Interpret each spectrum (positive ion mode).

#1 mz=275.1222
faint, up to 5%: 152.057,167.080 [C8H11N2O2+],201.085 [C8H13N2O4+ (C3H6O2 lost)],211.070 [C9H11N2O4+ (C2H8O2 lost)],212.078,213.085 [C9H13N2O4+ (C2H6O2 lost)],227.101 [C10H15N2O4+ (CH4O2 lost)],228.072 [C9H12N2O5+•],229.080 [C9H13N2O5+ (C2H6O lost)],239.101 [C11H15N2O4+ (2 H2O lost)],243.046 | moderate, 5 to 20%: 200.078 [C8H12N2O4+•],260.098 [C10H16N2O6+•] | intense, over 20%: 275.122 [precursor]
Identity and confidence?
Ion C11H19N2O6+, likely [M+H]+ of C11H18N2O6; structure open. (p = 0.99). It comes off at 41 s.

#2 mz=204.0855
faint, up to 5%: 127.038,181.009 | moderate, 5 to 20%: 168.064 [C8H10NO3+ (2 H2O lost)],186.075 [C8H12NO4+ (H2O lost)],204.085 [precursor] | intense, over 20%: 126.054 [C6H8NO2+ (C2H6O3 lost)],138.054 [C7H8NO2+ (CH6O3 lost)],144.064 [C6H10NO3+ (C2H4O2 lost)]
What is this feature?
The ion is C8H14NO5+. Class: Organooxygen compounds. Possibly formed in the source. (p = 1.00). It comes off at 54 s.

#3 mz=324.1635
moderate, 5 to 20%: 128.070 [C6H10NO2+],142.085 [C7H12NO2+],144.101 [C7H14NO2+],148.038 [C8H6NO2+],178.106 [C7H16NO4+],256.116 [C12H18NO5+ (CH8O3 lost)],274.127 [C12H20NO6+ (CH6O2 lost)],288.142 [C13H22NO6+ (2 H2O lost)] | intense, over 20%: 130.085 [C6H12NO2+],146.080 [C6H12NO3+],160.096 [C7H14NO3+],292.137 [C12H22NO7+ (CH4O lost)],306.152 [C13H24NO7+ (H2O lost)],324.163 [precursor]
Identity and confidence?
Ion C13H26NO8+, likely [M+H]+ of C13H25NO8; structure open. Class: Organooxygen compounds. (p = 0.96). It comes off at 55 s.

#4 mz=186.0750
faint, up to 5%: 127.038 [C6H7O3+ (C2H5NO lost)],144.957,168.101 | moderate, 5 to 20%: 168.064 [C8H10NO3+ (H2O lost)] | intense, over 20%: 126.054 [C6H8NO2+ (C2H4O2 lost)],138.054 [C7H8NO2+ (CH4O2 lost)],144.064 [C6H10NO3+ (C2H2O lost)],186.075 [precursor]
Best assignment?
The ion is C8H12NO4+. Class: Organooxygen compounds. Possibly formed in the source. (p = 1.00). It comes off at 57 s.

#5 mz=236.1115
faint, up to 5%: 127.038 [C6H7O3+],140.069,184.955,194.939,218.116 | moderate, 5 to 20%: 186.075 [C8H12NO4+ (CH6O2 lost)],204.085 [C8H14NO5+ (CH4O lost)] | intense, over 20%: 126.054 [C6H8NO2+],138.054 [C7H8NO2+ (C2H10O4 lost)],144.064 [C6H10NO3+ (C3H8O3 lost)],168.064 [C8H10NO3+ (CH8O3 lost)]
Identity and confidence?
The ion is C9H18NO6+. Class: Organooxygen compounds. (p = 1.00). It comes off at 60 s.

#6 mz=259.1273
faint, up to 5%: 166.944,184.955,199.106 [C9H15N2O3+ (C2H4O2 lost)],212.078,223.106 [C11H15N2O3+ (2 H2O lost)],241.117 [C11H17N2O4+ (H2O lost)] | moderate, 5 to 20%: 185.090 [C8H13N2O3+ (C3H6O2 lost)],194.939,212.949,213.085 [C9H13N2O4+ (C2H6O lost)],217.955 | intense, over 20%: 184.083 [C8H12N2O3+•],244.103 [C10H16N2O5+•],259.127 [precursor]
Annotation?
Ion C11H19N2O5+, likely [M+H]+ of C11H18N2O5; structure open. (p = 0.98). It comes off at 61 s.

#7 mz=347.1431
faint, up to 5%: 138.054 [C7H8NO2+],186.098,211.106 [C10H15N2O3+],257.111 [C11H17N2O5+ (C3H6O3 lost)],269.111 [C12H17N2O5+ (C2H6O3 lost)],270.119 [C12H18N2O5+•],279.095 [C13H15N2O5+ (CH8O3 lost)],282.082 [C12H14N2O6+•],288.130 [C12H20N2O6+•],329.132 [C14H21N2O7+ (H2O lost)],332.118 [C13H20N2O8+•] | moderate, 5 to 20%: 255.095 [C11H15N2O5+ (C3H8O3 lost)],314.108 [C13H18N2O7+•] | intense, over 20%: 347.144 [precursor]
What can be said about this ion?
Tentative composition C14H23N2O8+. (p = 0.57). It comes off at 61 s.
Candidates for C14H22N2O8 [M+H]+, with the chance of each: Porphyra-334, COC1=C(NC(C(=O)O)C(C)O)CC(O)(CO)CC1=NCC(=O)O 0.21; Mytilin B, COC1=C(NCC(=O)O)CC(O)(CO)CC1=NC(C(=O)O)C(C)O 0.03; not listed 0.76

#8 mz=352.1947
faint, up to 5%: 132.101 [C6H14NO2+],148.029,148.043,148.050,160.095 [C7H14NO3+],162.074 [C6H12NO4+],170.080 [C8H12NO3+],179.032 [C9H7O4+],188.127 [C9H18NO3+],320.132 | moderate, 5 to 20%: 148.036,334.184 [C15H28NO7+ (H2O lost)] | intense, over 20%: 174.111 [C8H16NO3+],352.194 [precursor]
What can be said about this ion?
Tentative composition C15H30NO8+. (p = 0.82). It comes off at 61 s.

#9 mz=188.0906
faint, up to 5%: 124.075,148.028,148.042,148.048 | moderate, 5 to 20%: 128.985,146.995,148.035,152.069 [C8H10NO2+ (2 H2O lost)] | intense, over 20%: 126.054 [C6H8NO2+ (C2H6O2 lost)],128.070 [C6H10NO2+ (C2H4O2 lost)],129.054 [C6H9O3+ (C2H5NO lost)],146.080 [C6H12NO3+ (C2H2O lost)],170.080 [C8H12NO3+ (H2O lost)],188.090 [precursor]
What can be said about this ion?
The ion is C8H14NO4+. (p = 1.00). It comes off at 64 s.

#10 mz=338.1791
moderate, 5 to 20%: 128.069 [C6H10NO2+],130.085 [C6H12NO2+],132.101 [C6H14NO2+],142.085 [C7H12NO2+],144.101 [C7H14NO2+],156.100 [C8H14NO2+],192.121 [C8H18NO4+],302.121,320.129 | intense, over 20%: 160.096 [C7H14NO3+],174.111 [C8H16NO3+],306.153 [C13H24NO7+ (CH4O lost)],320.168 [C14H26NO7+ (H2O lost)],338.178 [precursor]
What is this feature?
Ion C14H28NO8+, likely [M+H]+ of C14H27NO8; structure open. Class: Organooxygen compounds. (p = 0.94). It comes off at 64 s.

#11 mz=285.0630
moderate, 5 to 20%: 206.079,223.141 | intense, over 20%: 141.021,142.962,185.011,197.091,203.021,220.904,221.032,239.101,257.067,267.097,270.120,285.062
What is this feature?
No annotation. It comes off at 69 s.

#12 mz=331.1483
faint, up to 5%: 129.101 [C6H13N2O+],209.090 [C10H13N2O3+],212.021,213.122 [C10H17N2O3+],225.085 [C10H13N2O4+],272.134,284.098 [C12H16N2O6+•],295.126 [C14H19N2O5+ (2 H2O lost)],313.137 [C14H21N2O6+ (H2O lost)] | moderate, 5 to 20%: 256.103 [C11H16N2O5+•],257.111 [C11H17N2O5+ (C3H6O2 lost)],285.105 [C12H17N2O6+ (C2H6O lost)] | intense, over 20%: 316.124 [C13H20N2O7+•],331.147 [precursor]
Identity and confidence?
Ion C14H23N2O7+, likely [M+H]+ of C14H22N2O7; structure open. Class: Carboxylic acids and derivatives. (p = 0.97). It comes off at 73 s.

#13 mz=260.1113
faint, up to 5%: 150.054 [C8H8NO2+],210.074 [C10H12NO4+ (CH6O2 lost)],242.101 [C11H16NO5+ (H2O lost)] | moderate, 5 to 20%: 154.085 [C8H12NO2+],160.096 [C7H14NO3+],164.069 [C9H10NO2+ (C2H8O4 lost)],182.080 [C9H12NO3+ (C2H6O3 lost)],186.075 [C8H12NO4+ (C3H6O2 lost)],200.090 [C9H14NO4+ (C2H4O2 lost)],212.090 [C10H14NO4+ (CH4O2 lost)],224.090 [C11H14NO4+ (2 H2O lost)] | intense, over 20%: 152.069 [C8H10NO2+],214.106 [C10H16NO4+ (CH2O2 lost)],260.111 [precursor]
What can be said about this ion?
Ion C11H18NO6+, likely [M+H]+ of C11H17NO6; structure open. Class: Carboxylic acids and derivatives. (p = 0.96). It comes off at 76 s.

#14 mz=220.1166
moderate, 5 to 20%: 126.054 [C6H8NO2+ (C3H10O3 lost)],156.100 [C8H14NO2+ (CH2O2 + H2O lost)],174.126,176.069,190.030,202.106 [C9H16NO4+ (H2O lost)],202.121,218.026 | intense, over 20%: 128.070 [C6H10NO2+ (C3H8O3 lost)],146.080 [C6H12NO3+ (C3H6O2 lost)],152.069 [C8H10NO2+ (CH8O3 lost)],170.080 [C8H12NO3+ (CH6O2 lost)],188.090 [C8H14NO4+ (CH4O lost)],188.127
Annotation?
Ion C9H18NO5+, likely [M+H]+ of C9H17NO5; structure open. (p = 0.96). It comes off at 79 s.

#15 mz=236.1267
faint, up to 5%: 126.054 [C6H8NO2+],148.035,148.042,162.090 [C10H12NO+ (C3H6O2 lost)],176.105 [C11H14NO+ (C2H4O2 lost)],190.085 [C11H12NO2+ (C2H6O lost)],190.121 [C12H16NO+ (CH2O2 lost)],192.100 [C11H14NO2+ (C2H4O lost)],195.086,218.080,218.101 | moderate, 5 to 20%: 138.054 [C7H8NO2+ (C6H10O lost)],218.116 [C13H16NO2+ (H2O lost)] | intense, over 20%: 236.126 [precursor]
What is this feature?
The ion is C13H18NO3+. (p = 0.98). It comes off at 82 s.

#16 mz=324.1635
moderate, 5 to 20%: 128.069 [C6H10NO2+],190.106 [C8H16NO4+],239.101,242.100 [C11H16NO5+ (C2H10O3 lost)],256.116 [C12H18NO5+ (CH8O3 lost)],260.111 [C11H18NO6+ (C2H8O2 lost)],274.127 [C12H20NO6+ (CH6O2 lost)],306.095,306.153 [C13H24NO7+ (H2O lost)],307.126 | intense, over 20%: 130.085 [C6H12NO2+],146.080 [C6H12NO3+],292.137 [C12H22NO7+ (CH4O lost)],324.161 [precursor]
What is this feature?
The ion is C13H26NO8+. Class: Organooxygen compounds. (p = 1.00). It comes off at 84 s.

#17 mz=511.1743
faint, up to 5%: 181.048 [C9H9O4+],231.084 | moderate, 5 to 20%: 165.012,165.090,199.058,215.063,217.069,233.074,243.084,261.094,475.153 [C19H18F3N10O2+ (2 H2O lost)] | intense, over 20%: 287.110,493.163 [C19H20F3N10O3+ (H2O lost)],511.172 [precursor]
What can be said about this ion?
C19H22F3N10O4+ fits the precursor and fragments; [M+H]+ of C19H21F3N10O4. Structure not assigned. It comes off at 87 s.

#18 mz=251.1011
faint, up to 5%: 146.095 [C10H12N+],190.085 [C11H12NO2+ (CH3NO2 lost)],194.939,205.095 [C11H13N2O2+ (CH2O2 lost)],207.111 [C11H15N2O2+ (CO2 lost)],212.950,215.080 [C12H11N2O2+ (2 H2O lost)],233.054,233.126 | moderate, 5 to 20%: 123.080 [C8H11O+],189.101 [C11H13N2O+ (CH2O3 lost)] | intense, over 20%: 161.106 [C10H13N2+ (C2H2O4 lost)],233.090 [C12H13N2O3+ (H2O lost)],251.101 [precursor]
Annotation?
The ion is C12H15N2O4+. (p = 1.00). It comes off at 88 s.

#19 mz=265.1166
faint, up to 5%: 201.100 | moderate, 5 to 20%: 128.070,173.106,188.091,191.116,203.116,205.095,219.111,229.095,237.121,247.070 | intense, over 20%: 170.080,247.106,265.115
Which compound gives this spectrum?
Unknown. It comes off at 89 s.

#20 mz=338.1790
moderate, 5 to 20%: 128.070 [C6H10NO2+],130.085 [C6H12NO2+],142.085 [C7H12NO2+],144.101 [C7H14NO2+],288.142 [C13H22NO6+ (CH6O2 lost)],320.075,320.111,320.127 | intense, over 20%: 146.080 [C6H12NO3+],160.095 [C7H14NO3+],306.153 [C13H24NO7+ (CH4O lost)],320.169 [C14H26NO7+ (H2O lost)],321.106,338.178 [precursor]
Best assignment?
Ion C14H28NO8+, likely [M+H]+ of C14H27NO8; structure open. Class: Organooxygen compounds. (p = 0.93). It comes off at 91 s.

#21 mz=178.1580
faint, up to 5%: 120.080 [C8H10N+ (C4H10 lost)],121.088,134.095 [C9H12N+ (C3H8 lost)],135.103,136.111 [C9H14N+ (C3H6 lost)],148.111 [C10H14N+ (C2H6 lost)],160.075,160.111 | moderate, 5 to 20%: 133.100 [C10H13+ (C2H7N lost)],162.126 [C11H16N+ (CH4 lost)],176.142 | intense, over 20%: 178.158 [precursor]
Best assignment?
Ion C12H20N+, likely [M+H]+ of C12H19N; structure open. Class: Benzene and substituted derivatives. (p = 0.98). It comes off at 94 s.
Candidates for C12H19N [M+H]+, with the chance of each: 2,6-Diisopropylaniline, CC(C)c1cccc(C(C)C)c1N 0.31; not listed 0.69

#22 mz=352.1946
moderate, 5 to 20%: 122.026,132.101 [C6H14NO2+],142.085 [C7H12NO2+],156.101 [C8H14NO2+],170.080 [C8H12NO3+],192.121 [C8H18NO4+],223.019,320.168 [C14H26NO7+ (CH4O lost)],334.128,334.140,335.122 | intense, over 20%: 160.096 [C7H14NO3+],174.111 [C8H16NO3+],352.194 [precursor]
Annotation?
Ion C15H30NO8+, likely [M+H]+ of C15H29NO8; structure open. (p = 0.95). It comes off at 96 s.

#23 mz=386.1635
faint, up to 5%: 322.090 | moderate, 5 to 20%: 127.038 [C6H7O3+],131.033 [C5H7O4+],141.017 [C6H5O4+],148.033,159.027 [C6H7O5+],191.053 [C7H11O6+],301.089 [C13H17O8+ (CH11NO3 lost)],351.103,368.093,368.132,369.114 | intense, over 20%: 155.033 [C7H7O4+],173.043 [C7H9O5+]
What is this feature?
Ion C14H28NO11+, likely [M+NH4]+ of C14H24O11; structure open. Class: Organooxygen compounds. (p = 0.98). It comes off at 96 s.

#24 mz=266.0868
moderate, 5 to 20%: 138.127,160.060 [C7H6N5+],164.142,220.131,234.061 [C9H8N5O3+ (CH4O lost)],248.089,248.109,248.126,248.163 | intense, over 20%: 136.061 [C5H6N5+],188.055 [C8H6N5O+ (C2H6O3 lost)],192.050 [C7H6N5O2+ (C3H6O2 lost)],220.081 [C9H10N5O2+ (CH2O2 lost)],266.086 [precursor]
Which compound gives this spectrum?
Ion C10H12N5O4+, likely [M+H]+ of C10H11N5O4; structure open. Class: Carboxylic acids and derivatives. (p = 0.96). It comes off at 97 s.
Candidates for C10H11N5O4 [M+H]+, with the chance of each: COC(=O)CC(Nc1ncnc2nc[nH]c12)C(=O)O (in silico) 0.10; 2-(7H-purin-6-ylamino)pentanedioic acid, O=C(O)CCC(Nc1ncnc2nc[nH]c12)C(=O)O 0.04; not listed 0.86

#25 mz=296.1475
faint, up to 5%: 160.074 [C10H10NO+],191.104 [C12H15O2+],194.116 [C11H16NO2+],232.095 [C13H14NO3+ (C2H8O2 lost)],250.104,254.136 [C13H20NO4+ (C2H2O lost)],278.118,278.136 [C15H20NO4+ (H2O lost)],278.173 | moderate, 5 to 20%: 178.085 [C10H12NO2+],236.126 [C13H18NO3+ (C2H4O2 lost)],238.105 [C12H16NO4+ (C3H6O lost)],278.099 | intense, over 20%: 296.146 [precursor]
Annotation?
The ion is C15H22NO5+. (p = 0.99). It comes off at 97 s.

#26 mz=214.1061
faint, up to 5%: 149.939,164.106,196.131 | moderate, 5 to 20%: 123.079 [C8H11O+ (C2H5NO3 lost)],126.054 [C6H8NO2+ (C4H8O2 lost)],154.085 [C8H12NO2+ (*C1C(C(=C)C)CNC1C(=O)O)],196.095 [C10H14NO3+ (H2O lost)] | intense, over 20%: 122.096 [C8H12N+ (C2H4O4 lost)],150.090 [C9H12NO+ (CH2O2 + H2O lost)],168.101 [C9H14NO2+ (CH2O2 lost)],214.106 [precursor]
Which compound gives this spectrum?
[M+H]+, C10H15NO4, C=C(C)C1CNC(C(=O)O)C1CC(=O)O, kainic acid [level 2]. Class: Organic acids and derivatives / Carboxylic acids and derivatives. It comes off at 97 s.

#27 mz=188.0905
faint, up to 5%: 124.075,146.080 | moderate, 5 to 20%: 152.069 [C8H10NO2+ (2 H2O lost)],188.090 [precursor] | intense, over 20%: 126.054 [C6H8NO2+ (C2H6O2 lost)],128.070 [C6H10NO2+ (C2H4O2 lost)],170.080 [C8H12NO3+ (H2O lost)]
Best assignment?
Ion C8H14NO4+, likely [M+H]+ of C8H13NO4; structure open. (p = 0.73). It comes off at 99 s.

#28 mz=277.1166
faint, up to 5%: 148.042,176.090,216.088 [C12H12N2O2+•],233.126 [C13H17N2O2+ (CO2 lost)],245.090 [C13H13N2O3+ (CH4O lost)],249.121 [C13H17N2O3+ (CO lost)],259.069,259.140 | moderate, 5 to 20%: 148.035,235.167,260.126 | intense, over 20%: 231.111 [C13H15N2O2+ (CH2O2 lost)],259.105 [C14H15N2O3+ (H2O lost)],277.115 [precursor]
Identity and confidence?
The ion is C14H17N2O4+. (p = 1.00). It comes off at 103 s.

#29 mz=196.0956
faint, up to 5%: 136.111,150.090,164.069,178.085 | moderate, 5 to 20%: 147.043 [C9H7O2+ (CH7NO lost)],179.069 [C10H11O3+ (NH3 lost)],196.097 [precursor] | intense, over 20%: 136.075 [C8H10NO+ tyrosine immonium],137.059 [C8H9O2+ (C2H5NO lost)]
Which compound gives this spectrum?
[M+H]+ of Tyrosine methyl ester (C10H13NO3); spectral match. COC(=O)C(N)Cc1ccc(O)cc1. Compound class: Organic acids and derivatives > Carboxylic acids and derivatives. It comes off at 103 s.

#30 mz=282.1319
faint, up to 5%: 151.074 [C9H11O2+],191.105 [C12H15O2+ (C2H5NO3 lost)],264.084,264.157 | moderate, 5 to 20%: 149.095 [C10H13O+],178.085 [C10H12NO2+],194.116 [C11H16NO2+ (C3H4O3 lost)],224.090 [C11H14NO4+ (C3H6O lost)],240.121 [C12H18NO4+ (C2H2O lost)],246.130,264.121 [C14H18NO4+ (H2O lost)],264.140 | intense, over 20%: 236.126 [C13H18NO3+ (CH2O2 lost)],282.131 [precursor]
What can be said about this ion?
Ion C14H20NO5+, likely [M+H]+ of C14H19NO5; structure open. (p = 0.90). It comes off at 104 s.
Candidates for C14H19NO5 [M+H]+, with the chance of each: CC(=O)C=CC=C(C)C1CNC(C(=O)O)C1CC(=O)O (in silico) 0.22; not listed 0.78

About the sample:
Listed for the study as a whole: Synechococcus, environmental samples
Mass spectrometer: Orbitrap Fusion
Preparation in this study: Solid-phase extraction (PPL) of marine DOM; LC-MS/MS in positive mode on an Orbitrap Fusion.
Material: marine DOM (PPL extract)
Method: positive mode MS2, Orbitrap Fusion
Data set: DOM Interlab-LCMS 2021 - lab20
Keywords: DOM, Inter-Lab study
